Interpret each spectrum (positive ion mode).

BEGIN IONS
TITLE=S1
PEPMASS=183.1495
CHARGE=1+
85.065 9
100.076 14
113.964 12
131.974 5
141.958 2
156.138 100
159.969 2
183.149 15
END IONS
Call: Composition C10H19N2O+; not identified further. Possibly formed in the source. (p = 0.99). Retention 174 s.
Annotated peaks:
- 183.149 = precursor
- 156.138 = C9H18NO+
- 100.076 = C5H10NO+
- 85.065 = C5H9O+

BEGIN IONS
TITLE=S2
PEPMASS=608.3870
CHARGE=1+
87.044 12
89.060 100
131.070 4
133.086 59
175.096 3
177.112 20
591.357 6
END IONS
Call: [M+NH4]+ of C26H54O14. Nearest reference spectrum HO-PEG13-OH, OCCOCCOCCOCCOCCOCCOCCOCCOCCOCCOCCOCCOCCO; the fit is partial, so an isomer is as likely. Retention 149 s.
Annotated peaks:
- 177.112 = C8H17O4+
- 133.086 = C6H13O3+
- 89.060 = C4H9O2+
- 87.044 = C4H7O2+

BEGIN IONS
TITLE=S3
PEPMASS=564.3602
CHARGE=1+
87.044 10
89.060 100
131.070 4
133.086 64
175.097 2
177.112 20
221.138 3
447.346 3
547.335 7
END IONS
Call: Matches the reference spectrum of dodecaethylene glycol. Formula C24H50O13, ion [M+NH4]+, structure OCCOCCOCCOCCOCCOCCOCCOCCOCCOCCOCCOCCO. (Organic oxygen compounds / Organooxygen compounds). Retention 146 s.
Annotated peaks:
- 547.335 = C24H51O13+
- 221.138 = C10H21O5+ from *CCOCCOCCOCCOCCO
- 177.112 = C8H17O4+ from *CCOCCOCCOCCO
- 175.097 = C8H15O4+
- 133.086 = C6H13O3+ from *CCOCCOCCO
- 131.070 = C6H11O3+
- 89.060 = C4H9O2+ from *CCOCCO
- 87.044 = C4H7O2+

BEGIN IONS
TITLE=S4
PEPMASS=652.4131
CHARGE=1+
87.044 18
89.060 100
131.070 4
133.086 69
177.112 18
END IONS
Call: Tentative: HO-PEG14-OH (C28H58O15, [M+NH4]+), OCCOCCOCCOCCOCCOCCOCCOCCOCCOCCOCCOCCOCCOCCO, or a close isomer. Retention 154 s.
Annotated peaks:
- 177.112 = C8H17O4+
- 133.086 = C6H13O3+
- 131.070 = C6H11O3+
- 89.060 = C4H9O2+
- 87.044 = C4H7O2+

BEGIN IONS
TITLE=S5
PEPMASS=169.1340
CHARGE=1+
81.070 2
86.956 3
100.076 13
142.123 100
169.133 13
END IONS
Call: Likely formula C9H16N2O ([M+H]+, ion C9H17N2O+). (p = 0.95). Retention 142 s.
Annotated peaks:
- 169.133 = precursor
- 142.123 = C8H16NO+
- 100.076 = C5H10NO+

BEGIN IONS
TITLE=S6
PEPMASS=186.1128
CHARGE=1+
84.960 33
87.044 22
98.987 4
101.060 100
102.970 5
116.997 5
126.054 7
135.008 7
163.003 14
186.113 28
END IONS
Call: Composition C9H16NO3+; not identified further. (p = 0.99). Retention 150 s.
Annotated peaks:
- 186.113 = precursor
- 126.054 = C6H8NO2+
- 101.060 = C5H9O2+
- 87.044 = C4H7O2+

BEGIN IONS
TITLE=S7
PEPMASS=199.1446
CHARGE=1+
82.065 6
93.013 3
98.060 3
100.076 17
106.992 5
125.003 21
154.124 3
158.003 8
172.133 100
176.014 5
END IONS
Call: Composition C10H19N2O2+; not identified further. (p = 0.96). Retention 144 s.
Annotated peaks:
- 172.133 = C9H18NO2+
- 100.076 = C5H10NO+
- 82.065 = C5H8N+

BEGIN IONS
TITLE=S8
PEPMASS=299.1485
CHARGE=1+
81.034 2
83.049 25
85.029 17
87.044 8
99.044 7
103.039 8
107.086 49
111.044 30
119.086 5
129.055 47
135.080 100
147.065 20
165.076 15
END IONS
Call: Likely formula C15H22O6 ([M+H]+, ion C15H23O6+). (p = 0.98). Retention 160 s.
Annotated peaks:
- 165.076 = C6H13O5+
- 147.065 = C6H11O4+
- 135.080 = C9H11O+
- 129.055 = C6H9O3+
- 119.086 = C9H11+
- 111.044 = C6H7O2+
- 107.086 = C8H11+
- 103.039 = C4H7O3+
- 99.044 = C5H7O2+
- 87.044 = C4H7O2+
- 85.029 = C4H5O2+
- 83.049 = C5H7O+
Chance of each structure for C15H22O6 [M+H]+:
- Cc1ccc(C2OCC(O)C(C(O)C(O)CO)O2)cc1C: 0.17
- Cc1ccc(C2OC(CO)C(O)C(C(O)CO)O2)cc1C: 0.08
- Cc1ccc(C2OCC(O)C(C(O)C(O)CO)O2)c(C)c1: 0.06
- none of these: 0.69

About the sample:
Mass spectrometer: Q-Exactive
Run type: blank
Study: Corn Time Laps II
